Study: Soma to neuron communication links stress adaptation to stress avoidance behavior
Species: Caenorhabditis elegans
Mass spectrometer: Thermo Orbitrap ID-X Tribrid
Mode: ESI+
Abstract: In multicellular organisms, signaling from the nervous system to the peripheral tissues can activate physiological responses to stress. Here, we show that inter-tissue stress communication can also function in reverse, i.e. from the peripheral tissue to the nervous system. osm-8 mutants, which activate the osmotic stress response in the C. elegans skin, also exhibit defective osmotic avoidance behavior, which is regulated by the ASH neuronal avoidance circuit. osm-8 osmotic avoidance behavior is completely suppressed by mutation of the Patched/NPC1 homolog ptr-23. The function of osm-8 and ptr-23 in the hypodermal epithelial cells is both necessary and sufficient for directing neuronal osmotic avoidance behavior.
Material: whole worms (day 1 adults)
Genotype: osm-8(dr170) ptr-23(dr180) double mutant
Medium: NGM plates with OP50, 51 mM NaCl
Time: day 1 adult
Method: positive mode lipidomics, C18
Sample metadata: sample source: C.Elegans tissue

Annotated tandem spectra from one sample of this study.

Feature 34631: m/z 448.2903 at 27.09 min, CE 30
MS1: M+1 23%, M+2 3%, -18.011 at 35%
[88.112,1000] C5H14N+
[97.065,328] C6H9O+
[115.075,310] C6H11O2+
[99.044,293] C5H7O2+
[85.064,234] C5H9O+
[185.068,205] C8H11NO4+•
Annotation?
Best ion formula, uncertain: C22H42NO8+.

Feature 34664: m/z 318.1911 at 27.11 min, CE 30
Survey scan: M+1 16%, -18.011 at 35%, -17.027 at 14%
[99.044,1000] C5H7O2+
[97.065,872] C6H9O+
[101.059,548] C5H9O2+
[115.075,545] C6H11O2+
[113.059,463] C6H9O2+
[157.086,411] C8H13O3+
[123.080,373] C8H11O+
[137.096,229] C9H13O+
[95.085,220] C7H11+
[111.080,200] C7H11O+
[109.101,143] C8H13+
[109.065,131] C7H9O+
[74.096,125]
[55.054,119] C4H7+
[169.085,117] C9H13O3+
[111.043,116] C6H7O2+
[99.080,114] C6H11O+
[121.101,107] C9H13+
[59.049,107] C3H7O+
[69.070,105] C5H9+
[318.192,98] precursor
[141.091,91] C8H13O2+
[125.060,90] C7H9O2+
[165.091,89] C10H13O2+
[155.107,86] C9H15O2+
[57.033,84] C3H5O+
[95.049,81] C6H7O+
[139.075,76] C8H11O2+
Annotation?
Likely formula C15H24O6 ([M+NH4]+, ion C15H28NO6+).

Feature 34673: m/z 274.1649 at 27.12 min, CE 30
[239.127,1000] C13H19O4+
[113.060,873] C6H9O2+
[193.122,645] C12H17O2+
[211.133,359] C12H19O3+
[91.871,304]
[221.116,300] C13H17O3+
[197.217,298]
[181.826,298]
Identity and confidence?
Likely formula C13H20O5 ([M+NH4]+, ion C13H24NO5+).

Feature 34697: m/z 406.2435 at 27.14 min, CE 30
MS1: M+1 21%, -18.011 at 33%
[88.112,1000]
[97.065,609] C6H9O+
[99.044,502] C5H7O2+
[123.080,451] C8H11O+
[113.060,395] C6H9O2+
[101.059,338] C5H9O2+
[59.060,318]
[115.075,312] C6H11O2+
[169.086,300] C9H13O3+
[102.128,252]
[111.080,214] C7H11O+
[95.085,213] C7H11+
[60.081,188]
[99.080,177] C6H11O+
[109.065,172] C7H9O+
[74.096,164]
[406.243,156] precursor
[55.054,152] C4H7+
[121.102,129] C9H13+
[125.060,129] C7H9O2+
[57.033,117] C3H5O+
[59.049,112] C3H7O+
[155.106,112] C9H15O2+
[109.101,106] C8H13+
[137.096,101] C9H13O+
[141.090,97] C8H13O2+
[157.086,95] C8H13O3+
[139.075,92] C8H11O2+
Identity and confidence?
The ion is C19H36NO8+.

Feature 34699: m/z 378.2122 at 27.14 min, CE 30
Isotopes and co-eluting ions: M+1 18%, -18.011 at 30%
[99.044,1000] C5H7O2+
[97.065,841] C6H9O+
[123.080,506] C8H11O+
[101.059,434] C5H9O2+
[71.049,415] C4H7O+
[57.034,404] C3H5O+
[69.034,373] C4H5O+
[115.075,365] C6H11O2+
[219.854,355]
[74.097,349]
[255.851,337]
[113.059,325] C6H9O2+
Which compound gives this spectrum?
The ion is C17H32NO8+.

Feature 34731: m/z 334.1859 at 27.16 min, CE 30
[97.065,1000] C6H9O+
[113.059,790] C6H9O2+
[101.059,595] C5H9O2+
[115.075,359] C6H11O2+
[99.044,338] C5H7O2+
[131.070,335] C6H11O3+
[111.080,279] C7H11O+
[95.085,258] C7H11+
[123.080,242] C8H11O+
[169.086,229] C9H13O3+
[109.065,226] C7H9O+
[69.070,189] C5H9+
[149.059,168] C9H9O2+
[57.033,153] C3H5O+
[55.054,148] C4H7+
[59.049,148] C3H7O+
[111.044,124] C6H7O2+
[137.096,120] C9H13O+
[73.065,116] C4H9O+
[125.060,110] C7H9O2+
[74.096,102]
[311.919,101]
[141.091,99] C8H13O2+
[155.107,95] C9H15O2+
[81.070,89] C6H9+
[71.049,87] C4H7O+
[171.102,83] C9H15O3+
[99.080,79] C6H11O+
What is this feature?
Likely formula C15H24O7 ([M+NH4]+, ion C15H28NO7+).

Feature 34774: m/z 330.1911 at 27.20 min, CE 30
[88.112,1000] C5H14N+
[87.043,914] C4H7O2+
[168.793,831]
[68.983,706]
What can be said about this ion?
The ion is C16H28NO6+.

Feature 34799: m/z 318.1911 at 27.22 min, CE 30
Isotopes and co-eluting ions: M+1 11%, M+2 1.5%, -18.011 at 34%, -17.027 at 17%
[99.044,1000] C5H7O2+
[97.065,951] C6H9O+
[115.075,582] C6H11O2+
[101.059,511] C5H9O2+
[113.059,492] C6H9O2+
[157.086,479] C8H13O3+
[123.080,328] C8H11O+
[95.085,246] C7H11+
[137.096,196] C9H13O+
[109.101,180] C8H13+
[111.080,161] C7H11O+
[109.064,156] C7H9O+
[169.086,148] C9H13O3+
[141.091,146] C8H13O2+
[69.070,144] C5H9+
[165.091,130] C10H13O2+
[121.101,129] C9H13+
[74.097,127]
[179.106,115]
[57.033,109] C3H5O+
[125.060,104] C7H9O2+
[59.049,103] C3H7O+
[155.106,101] C9H15O2+
[55.054,98] C4H7+
[111.044,96] C6H7O2+
[95.049,95] C6H7O+
[88.112,93]
[99.080,77] C6H11O+
Best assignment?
The ion is C15H28NO6+.

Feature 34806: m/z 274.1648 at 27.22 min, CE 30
[239.127,1000] C13H19O4+
[211.132,780] C12H19O3+
[113.059,752] C6H9O2+
[221.117,708] C13H17O3+
[193.122,695] C12H17O2+
[111.080,506] C7H11O+
What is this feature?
Likely formula C13H20O5 ([M+NH4]+, ion C13H24NO5+).
Chance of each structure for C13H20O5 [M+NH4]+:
CC1CC(C)(C2OC(=O)C(C)C(O)C2C)OC1=O (0.19)
CC(=O)C1(C)CC2(O)CC(C)(C(C)=O)OC2(C)O1 (0.08)
not listed (0.73)

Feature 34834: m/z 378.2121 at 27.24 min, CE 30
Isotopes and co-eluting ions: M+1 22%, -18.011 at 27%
[97.065,1000] C6H9O+
[99.044,810] C5H7O2+
[59.049,785] C3H7O+
[101.060,747] C5H9O2+
[57.033,735] C3H5O+
[74.097,540] C4H12N+
[71.049,447] C4H7O+
Best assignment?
Best ion formula, uncertain: C17H32NO8+.

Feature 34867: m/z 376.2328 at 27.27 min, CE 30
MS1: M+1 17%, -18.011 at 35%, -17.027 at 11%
[88.112,1000]
[99.044,714] C5H7O2+
[97.065,702] C6H9O+
[113.059,670] C6H9O2+
[59.060,507]
[123.080,458] C8H11O+
[101.059,376] C5H9O2+
[74.096,323]
[115.075,314] C6H11O2+
[157.086,299] C8H13O3+
[169.085,272] C9H13O3+
[111.080,248] C7H11O+
[60.081,227]
[95.085,215] C7H11+
[137.096,215] C9H13O+
[111.044,182] C6H7O2+
[109.064,175] C7H9O+
[99.080,158] C6H11O+
[121.101,146] C9H13+
[141.091,140] C8H13O2+
[131.070,140] C6H11O3+
[153.091,128] C9H13O2+
[125.060,123] C7H9O2+
[109.101,117] C8H13+
[125.096,110] C8H13O+
[139.076,101] C8H11O2+
[55.054,98] C4H7+
[376.238,96]
What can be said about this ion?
Best ion formula, uncertain: C18H34NO7+.

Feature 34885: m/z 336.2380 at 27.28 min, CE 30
[115.075,1000] C6H11O2+
[123.080,860] C8H11O+
[101.059,842] C5H9O2+
[109.065,619] C7H9O+
[97.064,608] C6H9O+
Best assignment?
The ion is C16H34NO6+.

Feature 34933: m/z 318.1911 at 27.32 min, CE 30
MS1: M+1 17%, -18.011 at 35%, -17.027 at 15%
[99.044,1000] C5H7O2+
[97.065,824] C6H9O+
[115.075,486] C6H11O2+
[113.059,467] C6H9O2+
[101.060,459] C5H9O2+
[157.086,433] C8H13O3+
[123.080,320] C8H11O+
[95.085,204] C7H11+
[109.064,183] C7H9O+
[137.096,164] C9H13O+
[109.101,146] C8H13+
[111.081,146] C7H11O+
[59.049,143] C3H7O+
[69.070,130] C5H9+
[169.086,108] C9H13O3+
[74.097,103]
[55.054,99] C4H7+
[111.044,97] C6H7O2+
[121.101,96] C9H13+
[318.194,94] precursor
[125.060,92] C7H9O2+
[83.085,86] C6H11+
[155.107,85] C9H15O2+
[99.080,82] C6H11O+
[57.033,81] C3H5O+
[95.049,74] C6H7O+
[165.091,70] C10H13O2+
[141.091,69] C8H13O2+
Which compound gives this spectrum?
The ion is C15H28NO6+.

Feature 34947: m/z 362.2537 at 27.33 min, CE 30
[99.044,1000] C5H7O2+
[97.065,811] C6H9O+
[113.060,620] C6H9O2+
[74.097,424] C4H12N+
[104.992,409]
[115.075,386] C6H11O2+
[57.033,372] C3H5O+
[168.199,285]
What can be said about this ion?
The ion is C18H36NO6+.

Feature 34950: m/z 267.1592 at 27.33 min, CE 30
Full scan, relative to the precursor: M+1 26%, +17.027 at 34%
[123.081,1000] C8H11O+
[106.953,872]
[109.065,854] C7H9O+
Annotation?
The ion is C15H23O4+.

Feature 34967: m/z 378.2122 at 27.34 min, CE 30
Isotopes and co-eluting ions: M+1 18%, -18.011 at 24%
[97.065,1000] C6H9O+
[99.044,998] C5H7O2+
[113.059,514] C6H9O2+
[57.033,476] C3H5O+
[101.060,459] C5H9O2+
[74.096,451]
[115.075,405] C6H11O2+
[123.080,394] C8H11O+
[55.054,356] C4H7+
[111.080,354] C7H11O+
[71.049,310] C4H7O+
[59.049,309] C3H7O+
[141.091,292] C8H13O2+
[85.064,281] C5H9O+
[131.070,273] C6H11O3+
[88.112,255]
[142.098,243]
[59.060,240]
[60.081,201]
[95.085,194] C7H11+
[73.065,178] C4H9O+
[83.049,172] C5H7O+
[125.060,160] C7H9O2+
[137.096,152] C9H13O+
[87.044,144] C4H7O2+
[157.086,133] C8H13O3+
[69.070,124] C5H9+
[95.049,123] C6H7O+
Which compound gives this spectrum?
The ion is C17H32NO8+.

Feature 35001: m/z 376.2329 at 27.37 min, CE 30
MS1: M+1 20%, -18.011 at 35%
[88.112,1000]
[99.044,748] C5H7O2+
[97.065,673] C6H9O+
[113.059,598] C6H9O2+
[59.060,482]
[123.080,402] C8H11O+
[115.075,361] C6H11O2+
[101.059,351] C5H9O2+
[74.096,282]
[111.080,271] C7H11O+
[169.086,268] C9H13O3+
[157.086,249] C8H13O3+
[121.101,218] C9H13+
[60.081,203]
[137.096,197] C9H13O+
[109.065,196] C7H9O+
[111.044,184] C6H7O2+
[95.085,180] C7H11+
[131.070,172] C6H11O3+
[141.091,127] C8H13O2+
[99.080,124] C6H11O+
[109.101,118] C8H13+
[125.095,111] C8H13O+
[125.060,93] C7H9O2+
[127.075,92] C7H11O2+
[155.107,92] C9H15O2+
[139.076,88] C8H11O2+
[59.049,85] C3H7O+
What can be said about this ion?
Best ion formula, uncertain: C18H34NO7+.

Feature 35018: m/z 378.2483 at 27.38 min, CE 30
[99.044,1000] C5H7O2+
[97.065,929] C6H9O+
[57.034,860] C3H5O+
[115.075,736] C6H11O2+
[111.080,581] C7H11O+
[141.091,558] C8H13O2+
[113.059,546] C6H9O2+
[58.949,435]
Which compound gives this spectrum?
The ion is C18H36NO7+.

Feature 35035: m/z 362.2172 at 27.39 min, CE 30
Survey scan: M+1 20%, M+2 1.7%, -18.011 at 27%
[99.044,1000] C5H7O2+
[97.065,750] C6H9O+
[113.059,530] C6H9O2+
[104.992,475]
[101.059,435] C5H9O2+
[115.075,394] C6H11O2+
[74.096,328]
[123.080,295] C8H11O+
[88.112,253]
[111.080,246] C7H11O+
[57.033,223] C3H5O+
[157.085,196] C8H13O3+
[71.049,166] C4H7O+
[131.070,161] C6H11O3+
[169.085,158] C9H13O3+
[85.065,154] C5H9O+
[59.049,154] C3H7O+
[141.091,152] C8H13O2+
[109.065,146] C7H9O+
[99.080,140] C6H11O+
[59.060,137]
[95.085,136] C7H11+
[69.070,127] C5H9+
[109.101,125] C8H13+
[55.054,122] C4H7+
[60.081,116]
[93.070,108] C7H9+
[107.085,106] C8H11+
Identity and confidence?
Best ion formula, uncertain: C17H32NO7+.

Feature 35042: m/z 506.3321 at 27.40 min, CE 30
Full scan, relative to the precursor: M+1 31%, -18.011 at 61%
[88.112,1000] C5H14N+
[99.044,935] C5H7O2+
[123.081,775] C8H11O+
[97.065,639] C6H9O+
[115.075,528] C6H11O2+
Which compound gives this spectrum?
Level 4: C25H48NO9+.
